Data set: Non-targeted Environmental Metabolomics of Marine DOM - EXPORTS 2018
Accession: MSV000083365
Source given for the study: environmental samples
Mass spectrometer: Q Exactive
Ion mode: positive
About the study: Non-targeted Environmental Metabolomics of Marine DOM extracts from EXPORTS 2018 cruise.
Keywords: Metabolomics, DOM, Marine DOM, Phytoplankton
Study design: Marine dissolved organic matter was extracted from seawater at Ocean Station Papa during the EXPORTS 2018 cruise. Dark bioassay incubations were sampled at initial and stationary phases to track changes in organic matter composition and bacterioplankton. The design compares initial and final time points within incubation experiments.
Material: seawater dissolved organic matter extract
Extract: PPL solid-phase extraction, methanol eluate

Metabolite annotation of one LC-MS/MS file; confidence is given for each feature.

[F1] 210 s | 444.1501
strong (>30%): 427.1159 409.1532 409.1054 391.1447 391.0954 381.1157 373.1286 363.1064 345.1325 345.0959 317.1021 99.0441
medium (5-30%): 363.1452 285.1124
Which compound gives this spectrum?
Likely formula C19H22O11 ([M+NH4]+, ion C19H26NO11+). (p = 0.95).
Assigned peaks: 99.0441 C5H7O2+; 285.1124 C17H17O4+; 317.1021 C17H17O6+; 345.0959 C18H17O7+ (CH9NO4 lost); 363.1064 C18H19O8+ (CH7NO3 lost)

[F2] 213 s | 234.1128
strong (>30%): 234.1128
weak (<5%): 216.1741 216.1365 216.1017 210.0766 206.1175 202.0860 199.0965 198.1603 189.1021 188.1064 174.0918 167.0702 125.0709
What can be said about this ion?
Composition C13H16NO3+; not identified further. (p = 0.97).
Assigned peaks: 167.0702 C9H11O3+ (C4H5N lost); 174.0918 C11H12NO+ (C2H4O2 lost); 188.1064 C12H14NO+ (CH2O2 lost); 202.0860 C12H12NO2+ (CH4O lost); 206.1175 C12H16NO2+ (CO lost); 216.1017 C13H14NO2+ (H2O lost); 234.1128 precursor

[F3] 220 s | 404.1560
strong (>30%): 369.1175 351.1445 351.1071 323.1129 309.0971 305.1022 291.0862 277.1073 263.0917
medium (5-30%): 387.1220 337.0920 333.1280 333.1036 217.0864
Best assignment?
Likely formula C17H22O10 ([M+NH4]+, ion C17H26NO10+). (p = 0.92).
Assigned peaks: 217.0864 C13H13O3+; 263.0917 C14H15O5+; 277.1073 C15H17O5+; 291.0862 C15H15O6+; 305.1022 C16H17O6+ (CH9NO4 lost); 309.0971 C15H17O7+ (C2H9NO3 lost); 323.1129 C16H19O7+ (CH7NO3 lost); 337.0920 C16H17O8+ (CH9NO2 lost); 351.1071 C17H19O8+ (2 H2O + NH3 lost); 369.1175 C17H21O9+ (H2O + NH3 lost)

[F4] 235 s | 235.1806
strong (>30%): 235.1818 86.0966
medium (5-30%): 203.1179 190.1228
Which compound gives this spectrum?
Likely formula C14H22N2O ([M+H]+, ion C14H23N2O+). (p = 0.96).
Assigned peaks: 86.0966 C5H12N+; 190.1228 C12H16NO+ (C2H7N lost); 235.1818 precursor

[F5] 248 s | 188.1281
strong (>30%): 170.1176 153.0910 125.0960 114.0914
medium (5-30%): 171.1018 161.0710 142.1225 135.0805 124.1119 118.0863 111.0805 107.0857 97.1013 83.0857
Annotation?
Composition C9H18NO3+; not identified further. (p = 1.00).
Assigned peaks: 83.0857 C6H11+; 97.1013 C7H13+ (C2H5NO3 lost); 107.0857 C8H11+ (CH7NO3 lost); 111.0805 C7H11O+ (C2H7NO2 lost); 114.0914 C6H12NO+ (C3H6O2 lost); 118.0863 C5H12NO2+ (C4H6O lost); 124.1119 C8H14N+ (CH2O2 + H2O lost); 125.0960 C8H13O+ (CH5NO2 lost); 135.0805 C9H11O+ (2 H2O + NH3 lost); 142.1225 C8H16NO+ (CH2O2 lost); 153.0910 C9H13O2+ (H2O + NH3 lost); 170.1176 C9H16NO2+ (H2O lost); 171.1018 C9H15O3+ (NH3 lost)

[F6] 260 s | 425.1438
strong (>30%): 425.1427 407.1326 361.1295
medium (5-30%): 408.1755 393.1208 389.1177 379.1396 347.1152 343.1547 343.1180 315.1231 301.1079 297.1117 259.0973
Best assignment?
Composition C20H25O10+; not identified further. (p = 0.91).
Assigned peaks: 259.0973 C15H15O4+; 297.1117 C18H17O4+; 301.1079 C17H17O5+; 315.1231 C18H19O5+; 343.1180 C19H19O6+ (CH6O4 lost); 361.1295 C19H21O7+ (CH2O2 + H2O lost); 379.1396 C19H23O8+ (CH2O2 lost); 407.1326 C20H23O9+ (H2O lost); 425.1427 precursor

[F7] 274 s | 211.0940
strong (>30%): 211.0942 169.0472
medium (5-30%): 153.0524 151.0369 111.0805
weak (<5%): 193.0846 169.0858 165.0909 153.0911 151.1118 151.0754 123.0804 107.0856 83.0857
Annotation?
Likely formula C9H16O4 ([M+Na]+, ion C9H16NaO4+). (p = 0.99).
Assigned peaks: 83.0857 C6H11+; 107.0856 C8H11+; 111.0805 C7H11O+; 123.0804 C8H11O+ (CH5NaO3 lost); 151.0369 C6H8NaO3+ (C3H8O lost); 151.0754 C9H11O2+ (H5NaO2 lost); 153.0524 C6H10NaO3+ (C3H6O lost); 153.0911 C9H13O2+ (H3NaO2 lost); 169.0472 C6H10NaO4+ (C3H6 lost); 169.0858 C9H13O3+ (H3NaO lost); 211.0942 precursor

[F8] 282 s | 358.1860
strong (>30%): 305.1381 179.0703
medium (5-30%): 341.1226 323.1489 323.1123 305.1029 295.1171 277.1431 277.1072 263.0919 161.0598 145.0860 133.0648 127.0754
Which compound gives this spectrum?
Likely formula C17H24O7 ([M+NH4]+, ion C17H28NO7+). (p = 0.90).
Assigned peaks: 127.0754 C7H11O2+; 133.0648 C9H9O+; 145.0860 C7H13O3+; 161.0598 C10H9O2+; 179.0703 C10H11O3+; 263.0919 C14H15O5+ (C3H13NO2 lost); 277.1072 C15H17O5+ (C2H11NO2 lost); 277.1431 C16H21O4+ (CH7NO3 lost); 295.1171 C15H19O6+ (C2H9NO lost); 305.1381 C17H21O5+ (2 H2O + NH3 lost); 323.1489 C17H23O6+ (H2O + NH3 lost)

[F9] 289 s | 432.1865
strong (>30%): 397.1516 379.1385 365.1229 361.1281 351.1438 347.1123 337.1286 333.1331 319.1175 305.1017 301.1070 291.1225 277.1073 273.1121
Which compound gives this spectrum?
Likely formula C19H26O10 ([M+NH4]+, ion C19H30NO10+). (p = 0.91).
Assigned peaks: 273.1121 C16H17O4+; 291.1225 C16H19O5+; 301.1070 C17H17O5+; 305.1017 C16H17O6+; 319.1175 C17H19O6+; 333.1331 C18H21O6+ (CH9NO4 lost); 337.1286 C17H21O7+ (C2H9NO3 lost); 347.1123 C18H19O7+ (CH11NO3 lost); 351.1438 C18H23O7+ (CH7NO3 lost); 361.1281 C19H21O7+ (H9NO3 lost); 365.1229 C18H21O8+ (CH9NO2 lost); 379.1385 C19H23O8+ (2 H2O + NH3 lost)

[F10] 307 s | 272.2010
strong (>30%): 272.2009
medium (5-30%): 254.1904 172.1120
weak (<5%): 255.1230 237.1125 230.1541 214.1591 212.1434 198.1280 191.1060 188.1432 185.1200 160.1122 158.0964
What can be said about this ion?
Likely formula C18H25NO ([M+H]+, ion C18H26NO+). (p = 0.91).
Assigned peaks: 158.0964 C11H12N+; 160.1122 C11H14N+; 172.1120 C12H14N+; 185.1200 C13H15N+•; 188.1432 C13H18N+ (C5H8O lost); 198.1280 C14H16N+ (C4H10O lost); 212.1434 C15H18N+ (C3H8O lost); 214.1591 C15H20N+ (C3H6O lost); 230.1541 C15H20NO+ (C3H6 lost); 254.1904 C18H24N+ (H2O lost); 272.2009 precursor

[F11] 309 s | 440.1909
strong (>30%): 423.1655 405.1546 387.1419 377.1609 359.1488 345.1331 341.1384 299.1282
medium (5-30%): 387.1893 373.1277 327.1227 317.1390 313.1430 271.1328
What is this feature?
Composition C21H30NO9+; not identified further. (p = 0.99).
Assigned peaks: 271.1328 C17H19O3+; 299.1282 C18H19O4+; 313.1430 C19H21O4+; 317.1390 C18H21O5+; 327.1227 C19H19O5+; 341.1384 C20H21O5+ (CH9NO4 lost); 345.1331 C19H21O6+ (C2H9NO3 lost); 359.1488 C20H23O6+ (CH7NO3 lost); 373.1277 C20H21O7+ (CH9NO2 lost); 377.1609 C20H25O7+ (CH5NO2 lost); 387.1893 C18H29NO8+•; 405.1546 C21H25O8+ (H2O + NH3 lost); 423.1655 C21H27O9+ (NH3 lost)

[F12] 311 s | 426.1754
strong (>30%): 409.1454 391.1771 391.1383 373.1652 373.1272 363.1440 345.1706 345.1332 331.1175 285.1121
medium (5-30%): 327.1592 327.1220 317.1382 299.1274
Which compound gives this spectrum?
Likely formula C20H24O9 ([M+NH4]+, ion C20H28NO9+). (p = 0.97).
Assigned peaks: 285.1121 C17H17O4+; 299.1274 C18H19O4+; 317.1382 C18H21O5+; 327.1220 C19H19O5+ (CH9NO4 lost); 331.1175 C18H19O6+ (C2H9NO3 lost); 345.1332 C19H21O6+ (CH7NO3 lost); 363.1440 C19H23O7+ (CH5NO2 lost); 373.1272 C20H21O7+ (2 H2O + NH3 lost); 391.1383 C20H23O8+ (H2O + NH3 lost)

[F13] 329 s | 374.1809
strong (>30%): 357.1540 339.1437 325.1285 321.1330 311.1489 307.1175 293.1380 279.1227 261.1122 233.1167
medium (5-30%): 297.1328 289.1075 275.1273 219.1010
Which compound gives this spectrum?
Likely formula C17H24O8 ([M+NH4]+, ion C17H28NO8+). (p = 0.96).
Assigned peaks: 233.1167 C14H17O3+; 261.1122 C15H17O4+; 275.1273 C16H19O4+ (CH9NO4 lost); 279.1227 C15H19O5+ (C2H9NO3 lost); 289.1075 C16H17O5+ (CH11NO3 lost); 293.1380 C16H21O5+ (CH7NO3 lost); 297.1328 C15H21O6+ (C2H7NO2 lost); 307.1175 C16H19O6+ (CH9NO2 lost); 311.1489 C16H23O6+ (CH5NO2 lost); 321.1330 C17H21O6+ (2 H2O + NH3 lost); 325.1285 C16H21O7+ (CH7NO lost); 339.1437 C17H23O7+ (H2O + NH3 lost); 357.1540 C17H25O8+ (NH3 lost)

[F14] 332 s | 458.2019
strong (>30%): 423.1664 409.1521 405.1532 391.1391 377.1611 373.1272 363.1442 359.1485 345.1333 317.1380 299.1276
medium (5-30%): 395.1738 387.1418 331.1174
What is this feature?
Likely formula C21H28O10 ([M+NH4]+, ion C21H32NO10+). (p = 0.94).
Assigned peaks: 299.1276 C18H19O4+; 317.1380 C18H21O5+; 331.1174 C18H19O6+; 345.1333 C19H21O6+; 359.1485 C20H23O6+ (CH9NO4 lost); 363.1442 C19H23O7+ (C2H9NO3 lost); 373.1272 C20H21O7+ (CH11NO3 lost); 391.1391 C20H23O8+ (CH9NO2 lost); 405.1532 C21H25O8+ (2 H2O + NH3 lost); 423.1664 C21H27O9+ (H2O + NH3 lost)

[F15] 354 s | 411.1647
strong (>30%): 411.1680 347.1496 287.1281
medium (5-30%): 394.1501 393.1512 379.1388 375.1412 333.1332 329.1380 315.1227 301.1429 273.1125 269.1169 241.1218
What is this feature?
Not annotated.

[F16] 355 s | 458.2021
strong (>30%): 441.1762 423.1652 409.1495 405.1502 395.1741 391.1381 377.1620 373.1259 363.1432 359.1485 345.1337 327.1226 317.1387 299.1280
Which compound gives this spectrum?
Likely formula C21H28O10 ([M+NH4]+, ion C21H32NO10+). (p = 0.97).
Assigned peaks: 299.1280 C18H19O4+; 317.1387 C18H21O5+; 327.1226 C19H19O5+; 345.1337 C19H21O6+; 359.1485 C20H23O6+ (CH9NO4 lost); 363.1432 C19H23O7+ (C2H9NO3 lost); 391.1381 C20H23O8+ (CH9NO2 lost); 409.1495 C20H25O9+ (CH7NO lost); 423.1652 C21H27O9+ (H2O + NH3 lost); 441.1762 C21H29O10+ (NH3 lost)

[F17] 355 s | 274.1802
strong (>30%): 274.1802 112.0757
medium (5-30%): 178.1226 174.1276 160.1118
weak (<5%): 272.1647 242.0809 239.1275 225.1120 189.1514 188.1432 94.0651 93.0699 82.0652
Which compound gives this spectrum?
Composition C17H24NO2+; not identified further. (p = 1.00).
Assigned peaks: 82.0652 C5H8N+; 93.0699 C7H9+; 94.0651 C6H8N+; 112.0757 C6H10NO+; 160.1118 C11H14N+; 174.1276 C12H16N+; 178.1226 C11H16NO+ (C6H8O lost); 188.1432 C13H18N+ (C4H6O2 lost); 274.1802 precursor

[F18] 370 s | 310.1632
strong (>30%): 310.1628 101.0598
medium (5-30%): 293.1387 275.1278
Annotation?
Likely formula C14H25NO5 ([M+Na]+, ion C14H25NNaO5+). Class: Fatty Acyls. Another ion of the same compound would help confirm this. (p = 0.93).
Assigned peaks: 101.0598 C5H9O2+; 310.1628 precursor

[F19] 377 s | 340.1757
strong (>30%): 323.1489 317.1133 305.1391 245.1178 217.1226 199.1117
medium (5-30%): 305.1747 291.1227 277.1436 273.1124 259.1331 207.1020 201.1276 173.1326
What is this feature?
Likely formula C17H22O6 ([M+NH4]+, ion C17H26NO6+). (p = 0.95).
Assigned peaks: 173.1326 C13H17+; 199.1117 C14H15O+; 201.1276 C14H17O+; 207.1020 C12H15O3+; 217.1226 C14H17O2+; 245.1178 C15H17O3+ (C2H9NO3 lost); 259.1331 C16H19O3+ (CH7NO3 lost); 273.1124 C16H17O4+ (CH9NO2 lost); 277.1436 C16H21O4+ (CH5NO2 lost); 291.1227 C16H19O5+ (CH7NO lost); 305.1391 C17H21O5+ (H2O + NH3 lost); 323.1489 C17H23O6+ (NH3 lost)

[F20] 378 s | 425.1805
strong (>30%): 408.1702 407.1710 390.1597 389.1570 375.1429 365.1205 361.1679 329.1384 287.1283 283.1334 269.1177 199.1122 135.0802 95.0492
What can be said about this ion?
Composition C21H29O9+; not identified further. (p = 0.95).
Assigned peaks: 95.0492 C6H7O+; 135.0802 C9H11O+; 199.1122 C14H15O+; 283.1334 C18H19O3+; 287.1283 C17H19O4+; 329.1384 C19H21O5+ (C2H8O4 lost); 375.1429 C20H23O7+ (CH6O2 lost); 407.1710 C21H27O8+ (H2O lost)

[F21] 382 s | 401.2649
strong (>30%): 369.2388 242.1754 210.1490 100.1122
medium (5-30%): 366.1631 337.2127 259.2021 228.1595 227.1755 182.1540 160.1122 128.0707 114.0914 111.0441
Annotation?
Likely formula C20H36N2O6 ([M+H]+, ion C20H37N2O6+). Class: Fatty Acyls. (p = 0.97).
Chance of each structure for C20H36N2O6 [M+H]+: COC(=O)CCCCC(=O)NCCCCCCNC(=O)CCCCC(=O)OC, p=24%; O=C(O)CCCCCC(=O)NCCCCCCNC(=O)CCCCCC(=O)O, p=3%; something else, p=73%
Assigned peaks: 100.1122 C6H14N+; 111.0441 C6H7O2+; 114.0914 C6H12NO+; 128.0707 C6H10NO2+; 160.1122 C11H14N+; 182.1540 C11H20NO+; 210.1490 C12H20NO2+; 227.1755 C12H23N2O2+; 228.1595 C12H22NO3+; 242.1754 C13H24NO3+; 259.2021 C13H27N2O3+; 337.2127 C18H29N2O4+ (C2H8O2 lost); 369.2388 C19H33N2O5+ (CH4O lost)

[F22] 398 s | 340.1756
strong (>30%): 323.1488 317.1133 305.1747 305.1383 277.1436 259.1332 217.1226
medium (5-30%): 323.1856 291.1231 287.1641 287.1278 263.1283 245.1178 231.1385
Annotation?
Likely formula C17H22O6 ([M+NH4]+, ion C17H26NO6+). (p = 0.96).
Assigned peaks: 217.1226 C14H17O2+; 231.1385 C15H19O2+; 245.1178 C15H17O3+ (C2H9NO3 lost); 259.1332 C16H19O3+ (CH7NO3 lost); 263.1283 C15H19O4+ (C2H7NO2 lost); 277.1436 C16H21O4+ (CH5NO2 lost); 287.1278 C17H19O4+ (2 H2O + NH3 lost); 291.1231 C16H19O5+ (CH7NO lost); 305.1383 C17H21O5+ (H2O + NH3 lost); 323.1488 C17H23O6+ (NH3 lost)

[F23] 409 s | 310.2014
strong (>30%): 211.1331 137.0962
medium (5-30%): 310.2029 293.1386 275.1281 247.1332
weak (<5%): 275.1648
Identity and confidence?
Composition C17H28NO4+; not identified further. (p = 1.00).
Assigned peaks: 137.0962 C9H13O+; 211.1331 C12H19O3+ (C5H9NO lost); 247.1332 C15H19O3+ (C2H9NO lost); 275.1648 C17H23O3+ (H2O + NH3 lost); 310.2029 precursor

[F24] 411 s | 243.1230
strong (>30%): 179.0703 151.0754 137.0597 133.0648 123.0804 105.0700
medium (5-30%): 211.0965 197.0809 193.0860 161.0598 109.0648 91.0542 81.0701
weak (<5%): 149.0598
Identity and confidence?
Likely formula C12H18O5 ([M+H]+, ion C12H19O5+). (p = 0.96).
Assigned peaks: 81.0701 C6H9+; 91.0542 C7H7+; 105.0700 C8H9+; 109.0648 C7H9O+; 123.0804 C8H11O+; 133.0648 C9H9O+; 137.0597 C8H9O2+; 149.0598 C9H9O2+ (C3H10O3 lost); 151.0754 C9H11O2+ (C3H8O3 lost); 161.0598 C10H9O2+ (C2H10O3 lost); 179.0703 C10H11O3+ (C2H8O2 lost); 193.0860 C11H13O3+ (CH6O2 lost); 197.0809 C10H13O4+ (C2H6O lost); 211.0965 C11H15O4+ (CH4O lost)

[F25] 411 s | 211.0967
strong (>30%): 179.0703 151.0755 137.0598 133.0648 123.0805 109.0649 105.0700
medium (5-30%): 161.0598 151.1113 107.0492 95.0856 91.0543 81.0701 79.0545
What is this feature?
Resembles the [M+H-H2O]+ spectrum of Genipin (COC(=O)C1=COC(O)C2C(CO)=CCC12, m/z 209.0808); the precursor differs by +H2. That gives C11H15O4+. Treat the relationship as a lead only. Possibly an in-source product of F24.
Assigned peaks: 79.0545 C6H7+; 81.0701 C6H9+; 91.0543 C7H7+; 95.0856 C7H11+; 105.0700 C8H9+; 107.0492 C7H7O+; 109.0649 C7H9O+; 123.0805 C8H11O+ (C3H4O3 lost); 133.0648 C9H9O+ (C2H6O3 lost); 151.0755 C9H11O2+ (C2H4O2 lost); 161.0598 C10H9O2+ (CH6O2 lost); 179.0703 C10H11O3+ (CH4O lost)

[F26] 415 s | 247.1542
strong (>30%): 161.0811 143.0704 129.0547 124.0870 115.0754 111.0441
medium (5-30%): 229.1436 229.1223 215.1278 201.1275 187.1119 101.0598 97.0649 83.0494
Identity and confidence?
Likely formula C12H22O5 ([M+H]+, ion C12H23O5+). (p = 0.96).
Assigned peaks: 83.0494 C5H7O+; 97.0649 C6H9O+; 101.0598 C5H9O2+; 111.0441 C6H7O2+; 115.0754 C6H11O2+; 129.0547 C6H9O3+; 143.0704 C7H11O3+; 161.0811 C7H13O4+ (C5H10O lost); 215.1278 C11H19O4+ (CH4O lost); 229.1436 C12H21O4+ (H2O lost)

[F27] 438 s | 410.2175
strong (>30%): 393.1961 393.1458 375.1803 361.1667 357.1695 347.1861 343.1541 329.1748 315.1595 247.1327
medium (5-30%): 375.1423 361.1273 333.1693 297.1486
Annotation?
Likely formula C21H28O7 ([M+NH4]+, ion C21H32NO7+). (p = 0.94).
Assigned peaks: 247.1327 C15H19O3+; 297.1486 C19H21O3+; 315.1595 C19H23O4+ (C2H9NO3 lost); 329.1748 C20H25O4+ (CH7NO3 lost); 333.1693 C19H25O5+ (C2H7NO2 lost); 343.1541 C20H23O5+ (CH9NO2 lost); 347.1861 C20H27O5+ (CH5NO2 lost); 357.1695 C21H25O5+ (2 H2O + NH3 lost); 375.1803 C21H27O6+ (H2O + NH3 lost)

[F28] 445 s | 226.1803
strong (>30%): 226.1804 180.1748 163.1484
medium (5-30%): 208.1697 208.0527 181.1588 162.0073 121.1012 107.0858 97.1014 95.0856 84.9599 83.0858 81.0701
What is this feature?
Composition C13H24NO2+; not identified further. (p = 1.00).
Assigned peaks: 81.0701 C6H9+; 83.0858 C6H11+; 95.0856 C7H11+; 97.1014 C7H13+; 107.0858 C8H11+; 121.1012 C9H13+; 163.1484 C12H19+ (CH5NO2 lost); 180.1748 C12H22N+ (CH2O2 lost); 181.1588 C12H21O+ (CH3NO lost); 208.1697 C13H22NO+ (H2O lost); 226.1804 precursor

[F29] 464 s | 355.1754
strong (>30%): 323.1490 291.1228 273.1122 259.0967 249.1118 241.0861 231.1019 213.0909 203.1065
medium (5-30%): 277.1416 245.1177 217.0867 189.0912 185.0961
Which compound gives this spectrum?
Likely formula C18H26O7 ([M+H]+, ion C18H27O7+). (p = 0.92).
Assigned peaks: 185.0961 C13H13O+; 189.0912 C12H13O2+; 203.1065 C13H15O2+; 241.0861 C15H13O3+; 245.1177 C15H17O3+; 249.1118 C14H17O4+; 259.0967 C15H15O4+ (C3H12O3 lost); 273.1122 C16H17O4+ (C2H10O3 lost); 291.1228 C16H19O5+ (C2H8O2 lost); 323.1490 C17H23O6+ (CH4O lost)

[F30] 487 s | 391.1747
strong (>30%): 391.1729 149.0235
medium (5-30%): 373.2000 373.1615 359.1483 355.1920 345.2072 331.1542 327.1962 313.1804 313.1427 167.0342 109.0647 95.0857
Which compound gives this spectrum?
No confident match or formula.

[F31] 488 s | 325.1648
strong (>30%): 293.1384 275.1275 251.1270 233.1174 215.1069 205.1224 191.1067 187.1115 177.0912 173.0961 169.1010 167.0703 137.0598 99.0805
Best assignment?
Likely formula C17H24O6 ([M+H]+, ion C17H25O6+). (p = 0.83).
Assigned peaks: 99.0805 C6H11O+; 137.0598 C8H9O2+; 167.0703 C9H11O3+; 169.1010 C13H13+; 173.0961 C12H13O+; 177.0912 C11H13O2+; 187.1115 C13H15O+; 191.1067 C12H15O2+; 205.1224 C13H17O2+; 215.1069 C14H15O2+; 233.1174 C14H17O3+ (C3H8O3 lost); 251.1270 C14H19O4+ (C3H6O2 lost); 275.1275 C16H19O4+ (CH6O2 lost); 293.1384 C16H21O5+ (CH4O lost)

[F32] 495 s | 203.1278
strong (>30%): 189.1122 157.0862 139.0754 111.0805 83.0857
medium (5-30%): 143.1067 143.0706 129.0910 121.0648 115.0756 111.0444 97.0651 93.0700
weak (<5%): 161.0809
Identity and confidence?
Likely formula C10H18O4 ([M+H]+, ion C10H19O4+). Class: Fatty Acyls. (p = 0.98).
Chance of each structure for C10H18O4 [M+H]+: 8-ethoxy-8-oxooctanoic acid, CCOC(=O)CCCCCCC(=O)O, p=18%; Dimethyl suberate, COC(=O)CCCCCCC(=O)OC, p=13%; Sebacic acid, O=C(O)CCCCCCCCC(=O)O, p=9%; COC(=O)CCCCCCCC(=O)O, p=8%; something else, p=52%
Assigned peaks: 83.0857 C6H11+; 93.0700 C7H9+; 97.0651 C6H9O+; 111.0444 C6H7O2+ (C4H12O2 lost); 111.0805 C7H11O+ (C3H8O3 lost); 115.0756 C6H11O2+ (C4H8O2 lost); 121.0648 C8H9O+ (C2H10O3 lost); 129.0910 C7H13O2+ (C3H6O2 lost); 139.0754 C8H11O2+ (C2H8O2 lost); 143.0706 C7H11O3+ (C3H8O lost); 143.1067 C8H15O2+ (C2H4O2 lost); 157.0862 C8H13O3+ (C2H6O lost); 161.0809 C7H13O4+ (C3H6 lost); 189.1122 C9H17O4+ (CH2 lost)

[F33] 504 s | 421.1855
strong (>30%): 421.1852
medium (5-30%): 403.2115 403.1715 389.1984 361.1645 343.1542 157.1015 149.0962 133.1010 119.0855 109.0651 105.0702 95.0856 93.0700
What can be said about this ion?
Composition C22H29O8+; not identified further. (p = 0.98).
Assigned peaks: 93.0700 C7H9+; 95.0856 C7H11+; 105.0702 C8H9+; 109.0651 C7H9O+; 119.0855 C9H11+; 133.1010 C10H13+; 149.0962 C10H13O+; 157.1015 C12H13+; 343.1542 C20H23O5+ (C2H6O3 lost); 361.1645 C20H25O6+ (C2H4O2 lost); 421.1852 precursor
